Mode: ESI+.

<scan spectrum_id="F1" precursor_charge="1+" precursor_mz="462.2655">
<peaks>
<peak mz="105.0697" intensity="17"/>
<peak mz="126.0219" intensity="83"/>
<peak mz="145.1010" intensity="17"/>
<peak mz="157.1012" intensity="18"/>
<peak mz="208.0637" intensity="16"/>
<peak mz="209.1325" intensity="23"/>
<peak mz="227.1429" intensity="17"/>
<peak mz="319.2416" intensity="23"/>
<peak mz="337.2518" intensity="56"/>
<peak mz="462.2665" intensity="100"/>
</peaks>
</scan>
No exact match. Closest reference: Taurocholic acid, CC(CCC(=O)NCCS(=O)(=O)O)C1CCC2C3C(O)CC4CC(O)CCC4(C)C3CC(O)C12C ([M+H-2H2O]+ 480.2778), shifted by -18.0106 (-H2O). Ion formula C26H40NO4S+. The scaffold is a hypothesis. RT = 4.9 min.
Peak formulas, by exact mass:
105.0697: C8H9+
126.0219: C2H8NO3S+
145.1010: C11H13+
157.1012: C12H13+
208.0637: C7H14NO4S+
209.1325: C16H17+
319.2416: C24H31+
337.2518: C24H33O+
462.2665: C26H40NO4S+ precursor

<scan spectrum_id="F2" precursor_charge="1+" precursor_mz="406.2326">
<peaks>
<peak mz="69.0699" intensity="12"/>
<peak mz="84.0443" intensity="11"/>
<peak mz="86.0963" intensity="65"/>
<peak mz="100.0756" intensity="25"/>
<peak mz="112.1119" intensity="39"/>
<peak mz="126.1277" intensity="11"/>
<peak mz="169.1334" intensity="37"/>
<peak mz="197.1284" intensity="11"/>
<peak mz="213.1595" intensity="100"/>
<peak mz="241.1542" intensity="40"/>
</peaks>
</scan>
C21H32N3O5+; most likely C21H31N3O5 as [M+H]+. No structure assigned. RT = 4.9 min.
Peak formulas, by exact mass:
69.0699: C5H9+
84.0443: C4H6NO+
86.0963: C5H12N+
100.0756: C5H10NO+
112.1119: C7H14N+
126.1277: C8H16N+
169.1334: C9H17N2O+
197.1284: C10H17N2O2+
213.1595: C11H21N2O2+
241.1542: C12H21N2O3+

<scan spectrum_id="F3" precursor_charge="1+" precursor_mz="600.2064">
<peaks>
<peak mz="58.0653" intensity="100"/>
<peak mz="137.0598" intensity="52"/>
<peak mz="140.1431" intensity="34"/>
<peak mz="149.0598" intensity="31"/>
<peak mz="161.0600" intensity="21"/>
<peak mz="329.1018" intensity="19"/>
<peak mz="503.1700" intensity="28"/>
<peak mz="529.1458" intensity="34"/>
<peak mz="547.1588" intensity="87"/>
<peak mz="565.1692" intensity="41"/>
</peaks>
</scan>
Composition C30H34NO12+; not identified further. RT = 4.9 min.
Peak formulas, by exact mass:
137.0598: C8H9O2+
149.0598: C9H9O2+
161.0600: C10H9O2+
329.1018: C18H17O6+
503.1700: C29H27O8+ loss of CH7NO4
547.1588: C30H27O10+ loss of 2 H2O + NH3
565.1692: C30H29O11+ loss of H2O + NH3

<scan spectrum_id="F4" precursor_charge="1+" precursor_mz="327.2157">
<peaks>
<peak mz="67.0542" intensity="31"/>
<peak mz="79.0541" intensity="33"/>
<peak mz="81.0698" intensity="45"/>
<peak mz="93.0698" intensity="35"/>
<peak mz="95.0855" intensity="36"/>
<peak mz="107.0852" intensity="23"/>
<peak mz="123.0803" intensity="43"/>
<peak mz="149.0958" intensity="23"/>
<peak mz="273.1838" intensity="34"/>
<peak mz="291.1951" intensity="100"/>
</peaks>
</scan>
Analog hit: FA 18:2;O3 | [M+H-H2O]+ | delta +15.9949 | +O. Ion formula C18H31O5+. Reads as an extra oxygen (hydroxylated or oxidized form). The scaffold is a hypothesis. RT = 4.9 min.
Peak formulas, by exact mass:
67.0542: C5H7+
79.0541: C6H7+
81.0698: C6H9+
93.0698: C7H9+
95.0855: C7H11+
107.0852: C8H11+
123.0803: C8H11O+
149.0958: C10H13O+
273.1838: C18H25O2+ loss of 3 H2O
291.1951: C18H27O3+ loss of 2 H2O

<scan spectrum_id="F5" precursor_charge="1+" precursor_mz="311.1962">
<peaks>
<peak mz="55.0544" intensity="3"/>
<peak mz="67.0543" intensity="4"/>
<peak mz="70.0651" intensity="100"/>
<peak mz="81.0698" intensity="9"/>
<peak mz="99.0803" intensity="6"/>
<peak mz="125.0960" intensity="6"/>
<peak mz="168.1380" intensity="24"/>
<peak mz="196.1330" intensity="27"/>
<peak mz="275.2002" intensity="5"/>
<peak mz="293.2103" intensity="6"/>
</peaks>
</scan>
C16H27N2O4+; most likely C16H26N2O4 as [M+H]+. No structure assigned. Class: Carboxylic acids and derivatives. RT = 4.9 min.
Peak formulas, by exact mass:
70.0651: C4H8N+
81.0698: C6H9+
99.0803: C6H11O+
125.0960: C8H13O+
168.1380: C10H18NO+
196.1330: C11H18NO2+
Possible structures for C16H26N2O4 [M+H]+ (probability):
CCCCCC(=O)N1CCCC1C(=O)N1CCCC1C(=O)O (in silico) 0.16
something else 0.84

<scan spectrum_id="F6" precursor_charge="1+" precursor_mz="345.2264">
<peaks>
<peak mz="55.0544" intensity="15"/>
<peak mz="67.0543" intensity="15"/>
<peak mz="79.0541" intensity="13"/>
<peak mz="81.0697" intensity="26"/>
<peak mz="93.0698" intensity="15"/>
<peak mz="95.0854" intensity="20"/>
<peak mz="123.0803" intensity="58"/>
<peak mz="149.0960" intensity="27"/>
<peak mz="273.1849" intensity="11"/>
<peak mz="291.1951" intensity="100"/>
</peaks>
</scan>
C18H33O6+; most likely C18H32O6 as [M+H]+. No structure assigned. RT = 4.9 min.
Peak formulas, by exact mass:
55.0544: C4H7+
67.0543: C5H7+
79.0541: C6H7+
81.0697: C6H9+
93.0698: C7H9+
95.0854: C7H11+
123.0803: C8H11O+
149.0960: C10H13O+
273.1849: C18H25O2+ loss of H8O4
291.1951: C18H27O3+ loss of 3 H2O
Possible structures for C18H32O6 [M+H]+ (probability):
delta14-10-PhytoF, CCC(O)C=CC1OC(C(O)CCCCCCCC(=O)O)CC1O 0.07
FA 18:2+4O, CCC(O)C1CC(O)C(C=CC(O)CCCCCCCC(=O)O)O1 0.06
delta10-13-PhytoF, CCC1OC(C(O)C=CC(O)CCCCCCCC(=O)O)CC1O 0.04
delta14-9-PhytoF, CCC(O)C=CC(O)C1CC(O)C(CCCCCCCC(=O)O)O1 0.04
something else 0.79

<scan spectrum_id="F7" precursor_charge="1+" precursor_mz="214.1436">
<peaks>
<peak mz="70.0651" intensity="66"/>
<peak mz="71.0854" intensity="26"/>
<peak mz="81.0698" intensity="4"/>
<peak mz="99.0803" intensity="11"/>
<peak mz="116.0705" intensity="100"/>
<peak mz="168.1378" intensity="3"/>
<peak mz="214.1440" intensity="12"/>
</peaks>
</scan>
C11H20NO3+; most likely C11H19NO3 as [M+H]+. No structure assigned. Class: Carboxylic acids and derivatives. RT = 4.9 min.
Peak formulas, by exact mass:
70.0651: C4H8N+
71.0854: C5H11+
99.0803: C6H11O+
116.0705: C5H10NO2+ loss of C6H10O
214.1440: C11H20NO3+ precursor
Possible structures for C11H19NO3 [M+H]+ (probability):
1-(4-methylpentanoyl)pyrrolidine-2-carboxylic acid, CC(C)CCC(=O)N1CCCC1C(=O)O (in silico) 0.11
1-hexanoylpyrrolidine-2-carboxylic acid, CCCCCC(=O)N1CCCC1C(=O)O 0.08
something else 0.81

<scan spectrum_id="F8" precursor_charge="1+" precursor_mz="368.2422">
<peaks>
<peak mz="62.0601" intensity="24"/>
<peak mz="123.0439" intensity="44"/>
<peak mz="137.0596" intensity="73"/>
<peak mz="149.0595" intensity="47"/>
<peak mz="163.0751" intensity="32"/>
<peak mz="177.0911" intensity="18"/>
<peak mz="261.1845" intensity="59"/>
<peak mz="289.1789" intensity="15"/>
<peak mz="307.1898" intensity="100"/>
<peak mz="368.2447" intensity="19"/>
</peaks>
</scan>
Composition C20H34NO5+; not identified further. This ion alone may not settle the call. RT = 5.0 min.
Peak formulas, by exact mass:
62.0601: C2H8NO+
123.0439: C7H7O2+
137.0596: C8H9O2+
149.0595: C9H9O2+
163.0751: C10H11O2+
177.0911: C11H13O2+
261.1845: C17H25O2+
289.1789: C18H25O3+ loss of C2H9NO2
307.1898: C18H27O4+ loss of C2H7NO
368.2447: C20H34NO5+ precursor

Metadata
Source: Mus musculus
MS platform: Q Exactive
This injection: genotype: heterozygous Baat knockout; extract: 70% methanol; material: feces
Data set: BAAT knockout mouse metabolome
Accession: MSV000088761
